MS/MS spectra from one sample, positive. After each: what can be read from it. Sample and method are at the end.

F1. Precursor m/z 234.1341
83.0491 183 C5H7O+; 84.0536 49; 85.0319 44; 87.0417 38; 89.0281 49; 96.9938 34; 99.0424 117; 100.0521 36; 101.0592 122 C5H9O2+; 111.0440 821 C6H7O2+; 111.0773 51; 112.0494 71; 113.0606 103 C6H9O2+; 115.0680 36; 127.0748 188 C7H11O2+; 128.0775 109; 129.0554 60 C6H9O3+; 132.9080 36; 137.0605 120 C8H9O2+ (loss of C2H11NO3); 149.0174 37; 155.0712 999 C8H11O3+ (loss of C2H9NO2); 156.0747 110; 173.0818 757 C8H13O4+ (loss of C2H7NO); 174.0856 107; 175.0828 46; 196.9124 38; 199.0983 82 C10H15O4+ (loss of H2O + NH3); 217.1083 299 C10H17O5+ (loss of NH3)
What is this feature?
Composition C10H20NO5+; not identified further. Retention time: 182 s.

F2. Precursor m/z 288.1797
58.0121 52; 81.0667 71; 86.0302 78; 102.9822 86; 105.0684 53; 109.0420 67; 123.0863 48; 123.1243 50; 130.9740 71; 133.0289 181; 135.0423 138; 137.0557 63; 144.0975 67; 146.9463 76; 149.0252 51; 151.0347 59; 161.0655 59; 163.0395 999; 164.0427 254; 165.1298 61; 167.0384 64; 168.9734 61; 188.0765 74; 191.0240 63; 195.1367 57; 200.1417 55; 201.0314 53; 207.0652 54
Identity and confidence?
Unknown. Retention time: 222 s.

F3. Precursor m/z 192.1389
67.0398 120; 81.0685 173 C6H9+; 91.0537 571 C7H7+; 92.0506 73 C6H6N+; 105.0770 195; 107.0468 55; 109.0669 69; 118.0684 120; 119.0503 999 C8H7O+ (loss of C4H11N); 120.0530 134; 120.0878 124; 121.1095 160; 132.0865 110; 133.0616 128; 135.0448 173; 136.9324 118; 139.0082 120; 157.9874 126; 170.9403 61; 174.9714 97; 190.0170 67
What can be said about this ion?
Composition C12H18NO+; not identified further. Class: Benzene and substituted derivatives. Retention time: 285 s.

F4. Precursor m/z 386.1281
92.0506 41 C6H6N+; 106.0635 75; 108.0445 106 C6H6NO+; 153.0771 56; 156.0120 119 C6H6NO2S+; 157.0485 37; 162.1044 41; 174.0665 20; 183.8667 21; 190.0959 25 C5H12N5O3+; 202.0996 55; 203.1032 24; 215.0927 136 C11H11N4O+; 216.0963 27; 229.1088 999 C12H13N4O+; 230.1137 399; 231.1234 414 C12H15N4O+; 232.1255 49; 245.1033 64; 293.0711 122 C12H13N4O3S+ (loss of C6H7N); 305.1253 51; 306.1273 32; 311.0786 46; 320.1503 73; 386.1269 382 C18H20N5O3S+ (precursor)
Identity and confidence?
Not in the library, but it fragments like Sulfapyrazole (Cc1cc(NS(=O)(=O)c2ccc(N)cc2)n(-c2ccccc2)n1) offset by +57.0215 = +C2H3NO. So [M+H]+ of C18H19N5O3S. Treat the relationship as a lead only. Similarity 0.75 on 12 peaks. Retention time: 323 s.

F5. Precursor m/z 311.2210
47.9980 67; 79.0569 77; 81.0739 78; 83.0875 69; 91.0539 86 C7H7+; 95.0828 84; 97.1009 122 C7H13+; 105.0706 167 C8H9+; 107.0868 299 C8H11+; 109.1011 65 C8H13+; 116.9737 80; 117.0661 69; 121.0993 65; 133.0973 91; 136.0848 121; 141.0879 99; 149.1339 77 C11H17+; 151.0738 68; 156.0272 68; 177.1289 112 C12H17O+; 211.1310 67; 219.1398 65; 247.1970 66; 258.8737 64; 275.2015 134 C18H27O2+ (loss of 2 H2O); 293.2125 999 C18H29O3+ (loss of H2O); 293.2762 64; 294.2147 272
What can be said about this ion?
Composition C18H31O4+; not identified further. Retention time: 378 s.

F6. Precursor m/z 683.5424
95.0866 25; 239.2382 26; 305.2417 38; 313.2754 23; 351.2511 115; 352.2565 45; 353.2656 999 C19H38NaO4+; 354.2697 183; 355.2706 47
What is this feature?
Composition C38H76NaO8+; not identified further. Retention time: 470 s.

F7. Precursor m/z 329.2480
91.0583 191; 93.0712 226 C7H9+; 94.0755 194; 95.0854 590 C7H11+; 99.0793 239 C6H11O+; 105.0701 319 C8H9+; 107.0834 322; 109.0997 257; 119.0851 573 C9H11+; 121.1017 161 C9H13+; 131.0866 300 C10H11+; 133.1002 174 C10H13+; 135.1161 403 C10H15+; 145.1030 250 C11H13+; 147.1164 999 C11H15+; 148.1216 192; 149.1332 208 C11H17+; 159.1173 341 C12H15+; 163.1132 161 C11H15O+; 167.1453 160; 173.1329 191 C13H17+; 181.1578 324 C12H21O+; 197.1340 167 C15H17+; 243.2109 239 C18H27+ (loss of C4H6O2); 259.1677 210 C17H23O2+ (loss of C5H10); 261.2202 208 C18H29O+ (loss of C4H4O); 279.2305 214 C18H31O2+ (loss of C4H2); 329.2458 217 C22H33O2+ (precursor)
Which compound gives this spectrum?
Composition C22H33O2+; not identified further. Retention time: 475 s.

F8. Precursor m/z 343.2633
91.0545 504 C7H7+; 105.0730 365; 107.0851 619 C8H11+; 109.1003 325 C8H13+; 119.0855 999 C9H11+; 121.1009 452 C9H13+; 131.0864 600 C10H11+; 133.1034 419; 135.0810 303 C9H11O+; 145.1004 560 C11H13+; 147.0814 264 C10H11O+; 147.1178 632 C11H15+; 149.0937 282; 157.1061 518; 159.1177 705 C12H15+; 169.1008 282 C13H13+; 171.1184 294 C13H15+; 173.1320 456 C13H17+; 175.1471 382 C13H19+; 183.1161 318 C14H15+; 187.1114 313 C13H15O+; 187.1472 473 C14H19+; 189.1272 284 C13H17O+; 199.1474 313 C15H19+; 213.1673 274; 229.1630 284; 261.1856 282 C17H25O2+ (loss of C6H10); 311.2415 513
Identity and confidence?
Composition C23H35O2+; not identified further. Retention time: 524 s.

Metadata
Source: Homo sapiens
Acquired on: maXis
Sample metadata: material: breast milk; method: RPLC positive mode, maXis impact HD
Dataset: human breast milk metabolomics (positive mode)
